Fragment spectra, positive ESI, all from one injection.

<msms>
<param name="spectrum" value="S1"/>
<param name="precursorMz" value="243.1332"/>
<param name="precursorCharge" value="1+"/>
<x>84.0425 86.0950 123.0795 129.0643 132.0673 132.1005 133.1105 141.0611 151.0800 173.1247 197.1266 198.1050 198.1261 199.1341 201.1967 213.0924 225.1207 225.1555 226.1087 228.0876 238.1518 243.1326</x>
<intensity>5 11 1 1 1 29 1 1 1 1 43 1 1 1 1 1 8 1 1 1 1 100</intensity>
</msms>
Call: Ion formula C11H19N2O4+; adduct and structure open. Class: Carboxylic acids and derivatives. RT 144 s.
Assigned peaks: 243.1326 C11H19N2O4+ precursor | 225.1207 C11H17N2O3+ | 197.1266 C10H17N2O2+ | 132.1005 C6H14NO2+ | 86.0950 C5H12N+ | 84.0425 C4H6NO+

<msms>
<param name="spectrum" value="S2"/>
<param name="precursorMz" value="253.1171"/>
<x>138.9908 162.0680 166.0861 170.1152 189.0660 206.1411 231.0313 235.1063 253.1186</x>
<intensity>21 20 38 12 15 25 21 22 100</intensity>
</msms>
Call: Not annotated. RT 65 s.

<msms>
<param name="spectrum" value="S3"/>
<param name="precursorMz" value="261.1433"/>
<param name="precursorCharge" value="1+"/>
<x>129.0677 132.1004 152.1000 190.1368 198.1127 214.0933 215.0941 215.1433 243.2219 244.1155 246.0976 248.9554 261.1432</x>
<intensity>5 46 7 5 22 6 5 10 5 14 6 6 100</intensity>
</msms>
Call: Likely formula C11H20N2O5 ([M+H]+, ion C11H21N2O5+). Class: Carboxylic acids and derivatives. RT 90 s.
Chance of each structure for C11H20N2O5 [M+H]+: gamma-Glu-Ile, CCC(C)C(NC(=O)CCC(N)C(=O)O)C(=O)O 0.35 | 2-[[(4S)-4-amino-4-carboxybutanoyl]amino]hexanoic acid, CCCCC(NC(=O)CCC(N)C(=O)O)C(=O)O 0.16 | gamma-Glutamylleucine, CC(C)CC(NC(=O)CCC(N)C(=O)O)C(=O)O 0.15 | Glu-Leu, CC(C)CC(NC(=O)C(N)CCC(=O)O)C(=O)O 0.08 | other 0.26
Assigned peaks: 261.1432 C11H21N2O5+ precursor | 244.1155 C11H18NO5+ | 198.1127 C10H16NO3+ | 132.1004 C6H14NO2+

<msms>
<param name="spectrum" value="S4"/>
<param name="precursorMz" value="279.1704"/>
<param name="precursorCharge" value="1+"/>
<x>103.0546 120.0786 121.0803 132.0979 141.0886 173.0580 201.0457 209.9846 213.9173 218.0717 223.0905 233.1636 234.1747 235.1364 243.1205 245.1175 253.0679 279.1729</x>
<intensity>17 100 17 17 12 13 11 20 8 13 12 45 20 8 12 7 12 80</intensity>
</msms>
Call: Likely formula C15H22N2O3 ([M+H]+, ion C15H23N2O3+). Class: Carboxylic acids and derivatives. RT 149 s.
Assigned peaks: 279.1729 C15H23N2O3+ precursor | 233.1636 C14H21N2O+ | 103.0546 C8H7+

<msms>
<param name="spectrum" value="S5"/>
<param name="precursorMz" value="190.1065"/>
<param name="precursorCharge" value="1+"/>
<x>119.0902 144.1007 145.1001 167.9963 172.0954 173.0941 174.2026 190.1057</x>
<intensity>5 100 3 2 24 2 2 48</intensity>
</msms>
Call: Ion formula C8H16NO4+; adduct and structure open. Class: Carboxylic acids and derivatives. RT 120 s.
Assigned peaks: 190.1057 C8H16NO4+ precursor | 172.0954 C8H14NO3+ | 144.1007 C7H14NO2+

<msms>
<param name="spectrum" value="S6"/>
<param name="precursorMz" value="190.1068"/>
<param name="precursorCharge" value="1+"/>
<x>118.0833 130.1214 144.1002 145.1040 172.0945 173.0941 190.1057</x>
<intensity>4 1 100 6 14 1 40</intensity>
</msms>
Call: Ion formula C8H16NO4+; adduct and structure open. RT 125 s.
Assigned peaks: 190.1057 C8H16NO4+ precursor | 144.1002 C7H14NO2+

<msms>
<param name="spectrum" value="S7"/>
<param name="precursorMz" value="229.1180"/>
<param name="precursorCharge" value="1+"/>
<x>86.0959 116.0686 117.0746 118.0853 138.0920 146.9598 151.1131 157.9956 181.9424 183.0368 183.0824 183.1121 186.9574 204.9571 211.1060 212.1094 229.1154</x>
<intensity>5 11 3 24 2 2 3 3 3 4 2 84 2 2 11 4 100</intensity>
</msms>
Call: Ion formula C10H17N2O4+; adduct and structure open. Class: Carboxylic acids and derivatives. RT 90 s.
Assigned peaks: 229.1154 C10H17N2O4+ precursor | 211.1060 C10H15N2O3+ | 183.1121 C9H15N2O2+ | 118.0853 C5H12NO2+ | 116.0686 C5H10NO2+ | 86.0959 C5H12N+

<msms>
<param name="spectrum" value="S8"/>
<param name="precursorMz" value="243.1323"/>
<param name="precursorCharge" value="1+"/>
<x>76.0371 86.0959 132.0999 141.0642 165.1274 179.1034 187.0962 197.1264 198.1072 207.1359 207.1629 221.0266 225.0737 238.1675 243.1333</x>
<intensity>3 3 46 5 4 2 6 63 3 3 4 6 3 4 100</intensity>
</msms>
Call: Likely formula C11H18N2O4 ([M+H]+, ion C11H19N2O4+). Class: Carboxylic acids and derivatives. RT 142 s.
Chance of each structure for C11H18N2O4 [M+H]+: Pyroglutamylleucine, CC(C)CC(NC(=O)C1CCC(=O)N1)C(=O)O 0.46 | PyroglutamylIsoleucine, CCC(C)C(NC(=O)C1CCC(=O)N1)C(=O)O 0.12 | other 0.42
Assigned peaks: 243.1333 C11H19N2O4+ precursor | 197.1264 C10H17N2O2+ | 187.0962 C9H15O4+ | 141.0642 C6H9N2O2+ | 132.0999 C6H14NO2+ | 86.0959 C5H12N+

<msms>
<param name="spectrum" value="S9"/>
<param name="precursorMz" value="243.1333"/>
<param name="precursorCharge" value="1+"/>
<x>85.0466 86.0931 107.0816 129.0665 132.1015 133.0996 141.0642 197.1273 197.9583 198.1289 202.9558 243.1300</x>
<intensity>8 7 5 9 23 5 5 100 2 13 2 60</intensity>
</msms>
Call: Tentative: PyroglutamylIsoleucine (C11H18N2O4, [M+H]+), CCC(C)C(NC(=O)C1CCC(=O)N1)C(=O)O, or a close isomer. (Organic acids and derivatives > Carboxylic acids and derivatives). RT 135 s.
Assigned peaks: 197.1273 C10H17N2O2+ | 141.0642 C6H9N2O2+ | 132.1015 C6H14NO2+ | 129.0665 C5H9N2O2+

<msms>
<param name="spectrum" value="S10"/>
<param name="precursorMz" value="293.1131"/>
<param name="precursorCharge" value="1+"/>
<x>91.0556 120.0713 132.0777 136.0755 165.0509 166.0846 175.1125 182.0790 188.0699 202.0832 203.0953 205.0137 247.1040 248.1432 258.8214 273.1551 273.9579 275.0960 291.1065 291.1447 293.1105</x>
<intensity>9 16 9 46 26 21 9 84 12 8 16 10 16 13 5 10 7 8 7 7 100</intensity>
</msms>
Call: Ion formula C14H17N2O5+; adduct and structure open. Class: Carboxylic acids and derivatives. RT 109 s.
Chance of each structure for C14H18N2O6 [M+H-H2O]+: Glutamyltyrosine, NC(CCC(=O)NC(Cc1ccc(O)cc1)C(=O)O)C(=O)O 0.27 | alpha-Glutamyl-Tyrosine, NC(CCC(=O)O)C(=O)NC(Cc1ccc(O)cc1)C(=O)O 0.15 | other 0.58
Assigned peaks: 188.0699 C11H10NO2+ | 182.0790 C9H12NO3+ | 175.1125 C12H15O+ | 166.0846 C9H12NO2+ | 165.0509 C4H9N2O5+ | 136.0755 C8H10NO+ | 91.0556 C7H7+

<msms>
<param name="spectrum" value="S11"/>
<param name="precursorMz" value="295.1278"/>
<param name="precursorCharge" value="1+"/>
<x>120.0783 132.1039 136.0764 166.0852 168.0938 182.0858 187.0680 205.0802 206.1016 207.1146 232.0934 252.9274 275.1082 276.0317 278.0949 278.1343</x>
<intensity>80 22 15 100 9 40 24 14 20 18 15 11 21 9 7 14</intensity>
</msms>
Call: [M+H]+ of C14H18N2O5: Glutamylphenylalanine, NC(CCC(=O)NC(Cc1ccccc1)C(=O)O)C(=O)O, or an isomer much like it. RT 114 s.
Chance of each structure for C14H18N2O5 [M+H]+: Glutamylphenylalanine, NC(CCC(=O)NC(Cc1ccccc1)C(=O)O)C(=O)O 0.43 | other 0.57
Assigned peaks: 207.1146 C11H15N2O2+ | 206.1016 C8H16NO5+ | 205.0802 C7H13N2O5+ | 166.0852 C9H12NO2+ | 136.0764 C8H10NO+

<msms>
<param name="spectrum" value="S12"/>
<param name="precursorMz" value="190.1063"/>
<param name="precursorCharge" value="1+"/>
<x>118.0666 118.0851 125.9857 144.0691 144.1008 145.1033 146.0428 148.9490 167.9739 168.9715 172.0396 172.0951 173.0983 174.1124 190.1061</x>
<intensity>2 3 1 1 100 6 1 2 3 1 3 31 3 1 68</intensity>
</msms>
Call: Ion formula C8H16NO4+; adduct and structure open. RT 123 s.
Assigned peaks: 190.1061 C8H16NO4+ precursor | 172.0951 C8H14NO3+ | 144.1008 C7H14NO2+

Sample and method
Sample origin: Homo sapiens
Acquired on: maXis
Preparation in this study: Skin swab extracts analysed by LC-MS/MS on a maXis qTOF instrument.
Sample metadata: material: skin swab extract
Project: skin swabs
